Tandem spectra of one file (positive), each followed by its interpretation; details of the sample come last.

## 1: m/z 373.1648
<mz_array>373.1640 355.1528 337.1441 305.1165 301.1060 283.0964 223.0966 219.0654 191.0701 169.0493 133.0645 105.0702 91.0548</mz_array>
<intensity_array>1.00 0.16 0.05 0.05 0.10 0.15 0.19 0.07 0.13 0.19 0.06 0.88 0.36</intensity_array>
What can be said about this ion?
Likely formula C21H24O6 ([M+H]+, ion C21H25O6+). Likely class: Linear 1,3-diarylpropanoids. (p = 0.93). tR 4.8 min.
Annotated peaks: m/z 373.1640 C21H25O6+ precursor | m/z 337.1441 C21H21O4+ | m/z 223.0966 C12H15O4+ | m/z 219.0654 C12H11O4+ | m/z 191.0701 C11H11O3+ | m/z 169.0493 C8H9O4+ | m/z 133.0645 C9H9O+ | m/z 105.0702 C8H9+ | m/z 91.0548 C7H7+

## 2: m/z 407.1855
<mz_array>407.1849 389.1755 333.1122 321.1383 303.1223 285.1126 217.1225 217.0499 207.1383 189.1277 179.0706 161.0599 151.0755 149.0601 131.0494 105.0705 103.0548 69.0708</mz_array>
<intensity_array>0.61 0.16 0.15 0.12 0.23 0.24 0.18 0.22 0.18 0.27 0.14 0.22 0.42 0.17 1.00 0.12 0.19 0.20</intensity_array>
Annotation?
The ion is C25H27O5+. (p = 0.99). tR 4.8 min.
Annotated peaks: m/z 407.1849 C25H27O5+ precursor | m/z 389.1755 C25H25O4+ | m/z 333.1122 C21H17O4+ | m/z 285.1126 C17H17O4+ | m/z 217.1225 C14H17O2+ | m/z 217.0499 C12H9O4+ | m/z 207.1383 C13H19O2+ | m/z 189.1277 C13H17O+ | m/z 179.0706 C10H11O3+ | m/z 161.0599 C10H9O2+ | m/z 151.0755 C9H11O2+ | m/z 149.0601 C9H9O2+ | m/z 131.0494 C9H7O+ | m/z 105.0705 C8H9+ | m/z 103.0548 C8H7+ | m/z 69.0708 C5H9+

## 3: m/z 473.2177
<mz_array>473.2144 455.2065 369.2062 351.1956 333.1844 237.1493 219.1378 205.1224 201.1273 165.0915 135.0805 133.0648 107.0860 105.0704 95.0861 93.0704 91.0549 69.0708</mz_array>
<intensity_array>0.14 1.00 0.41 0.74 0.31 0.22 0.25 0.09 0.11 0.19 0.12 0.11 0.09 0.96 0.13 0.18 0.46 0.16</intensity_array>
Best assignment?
The ion is C26H33O8+. (p = 0.95). tR 4.8 min.
Annotated peaks: m/z 473.2144 C26H33O8+ precursor | m/z 455.2065 C26H31O7+ | m/z 369.2062 C23H29O4+ | m/z 351.1956 C23H27O3+ | m/z 237.1493 C14H21O3+ | m/z 205.1224 C13H17O2+ | m/z 201.1273 C14H17O+ | m/z 165.0915 C10H13O2+ | m/z 135.0805 C9H11O+ | m/z 133.0648 C9H9O+ | m/z 107.0860 C8H11+ | m/z 105.0704 C8H9+ | m/z 95.0861 C7H11+ | m/z 93.0704 C7H9+ | m/z 91.0549 C7H7+ | m/z 69.0708 C5H9+

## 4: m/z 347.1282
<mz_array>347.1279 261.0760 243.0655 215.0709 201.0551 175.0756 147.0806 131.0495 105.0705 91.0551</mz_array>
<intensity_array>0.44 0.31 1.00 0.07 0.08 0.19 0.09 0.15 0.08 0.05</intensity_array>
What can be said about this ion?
Likely formula C22H18O4 ([M+H]+, ion C22H19O4+). (p = 0.95). tR 4.8 min.
Annotated peaks: m/z 347.1279 C22H19O4+ precursor | m/z 243.0655 C14H11O4+ | m/z 215.0709 C13H11O3+ | m/z 201.0551 C12H9O3+ | m/z 175.0756 C11H11O2+ | m/z 147.0806 C10H11O+ | m/z 131.0495 C9H7O+ | m/z 105.0705 C8H9+ | m/z 91.0551 C7H7+

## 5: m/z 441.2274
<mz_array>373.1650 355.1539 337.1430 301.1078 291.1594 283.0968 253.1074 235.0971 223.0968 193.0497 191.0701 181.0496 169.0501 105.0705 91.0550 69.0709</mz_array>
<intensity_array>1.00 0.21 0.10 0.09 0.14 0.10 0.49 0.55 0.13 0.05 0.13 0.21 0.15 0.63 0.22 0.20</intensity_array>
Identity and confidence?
Likely formula C26H32O6 ([M+H]+, ion C26H33O6+). (p = 0.93). tR 4.8 min.
Annotated peaks: m/z 373.1650 C21H25O6+ | m/z 301.1078 C17H17O5+ | m/z 291.1594 C17H23O4+ | m/z 283.0968 C17H15O4+ | m/z 253.1074 C13H17O5+ | m/z 235.0971 C13H15O4+ | m/z 223.0968 C12H15O4+ | m/z 193.0497 C10H9O4+ | m/z 191.0701 C11H11O3+ | m/z 181.0496 C9H9O4+ | m/z 169.0501 C8H9O4+ | m/z 105.0705 C8H9+ | m/z 91.0550 C7H7+ | m/z 69.0709 C5H9+

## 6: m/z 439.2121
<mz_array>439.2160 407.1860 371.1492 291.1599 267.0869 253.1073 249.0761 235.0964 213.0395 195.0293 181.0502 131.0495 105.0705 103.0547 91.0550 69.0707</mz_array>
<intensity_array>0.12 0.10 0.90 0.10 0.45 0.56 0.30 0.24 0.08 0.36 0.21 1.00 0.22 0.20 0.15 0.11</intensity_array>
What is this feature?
Ion formula probably C26H31O6+. (p = 0.85). tR 4.8 min.
Annotated peaks: m/z 439.2160 C26H31O6+ precursor | m/z 407.1860 C25H27O5+ | m/z 371.1492 C21H23O6+ | m/z 291.1599 C17H23O4+ | m/z 267.0869 C13H15O6+ | m/z 253.1073 C13H17O5+ | m/z 249.0761 C13H13O5+ | m/z 213.0395 C9H9O6+ | m/z 195.0293 C9H7O5+ | m/z 181.0502 C9H9O4+ | m/z 131.0495 C9H7O+ | m/z 105.0705 C8H9+ | m/z 103.0547 C8H7+ | m/z 91.0550 C7H7+ | m/z 69.0707 C5H9+

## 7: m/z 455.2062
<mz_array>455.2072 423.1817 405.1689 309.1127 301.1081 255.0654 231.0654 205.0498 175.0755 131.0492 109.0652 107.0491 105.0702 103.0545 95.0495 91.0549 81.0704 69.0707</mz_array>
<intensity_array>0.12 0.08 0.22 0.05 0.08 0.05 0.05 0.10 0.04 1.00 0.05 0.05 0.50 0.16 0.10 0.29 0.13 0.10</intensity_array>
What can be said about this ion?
The ion is C26H31O7+. (p = 0.99). tR 4.8 min.
Annotated peaks: m/z 455.2072 C26H31O7+ precursor | m/z 423.1817 C25H27O6+ | m/z 309.1127 C19H17O4+ | m/z 301.1081 C17H17O5+ | m/z 255.0654 C15H11O4+ | m/z 231.0654 C13H11O4+ | m/z 205.0498 C11H9O4+ | m/z 175.0755 C11H11O2+ | m/z 131.0492 C9H7O+ | m/z 109.0652 C7H9O+ | m/z 107.0491 C7H7O+ | m/z 105.0702 C8H9+ | m/z 103.0545 C8H7+ | m/z 95.0495 C6H7O+ | m/z 91.0549 C7H7+ | m/z 81.0704 C6H9+ | m/z 69.0707 C5H9+

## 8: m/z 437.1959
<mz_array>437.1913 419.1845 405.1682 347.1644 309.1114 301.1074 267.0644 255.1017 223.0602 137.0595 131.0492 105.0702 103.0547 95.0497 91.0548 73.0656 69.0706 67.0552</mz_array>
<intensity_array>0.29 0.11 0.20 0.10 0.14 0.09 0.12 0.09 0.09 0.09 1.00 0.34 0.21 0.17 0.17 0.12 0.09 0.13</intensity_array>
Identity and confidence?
Likely formula C26H28O6 ([M+H]+, ion C26H29O6+). (p = 0.94). tR 4.8 min.
Annotated peaks: m/z 347.1644 C23H23O3+ | m/z 301.1074 C17H17O5+ | m/z 255.1017 C16H15O3+ | m/z 223.0602 C11H11O5+ | m/z 137.0595 C8H9O2+ | m/z 131.0492 C9H7O+ | m/z 105.0702 C8H9+ | m/z 103.0547 C8H7+ | m/z 95.0497 C6H7O+ | m/z 91.0548 C7H7+ | m/z 73.0656 C4H9O+ | m/z 69.0706 C5H9+ | m/z 67.0552 C5H7+

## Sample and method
Sample origin: Secamone ligustrifolia
Acquired on: Q Exactive
Preparation in this study: Leaves extracted with 100% ethyl acetate, C18 solid phase extraction, reverse phase C18 LC-MS on Q Exactive, positive electrospray ionization.
Study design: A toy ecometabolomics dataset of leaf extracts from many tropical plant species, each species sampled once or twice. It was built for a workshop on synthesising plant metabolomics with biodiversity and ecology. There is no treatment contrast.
Extract: ethyl acetate (100%)
Material: leaves
Method: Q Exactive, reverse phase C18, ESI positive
Data set: sdiv ecometabolomics toydataset
Repository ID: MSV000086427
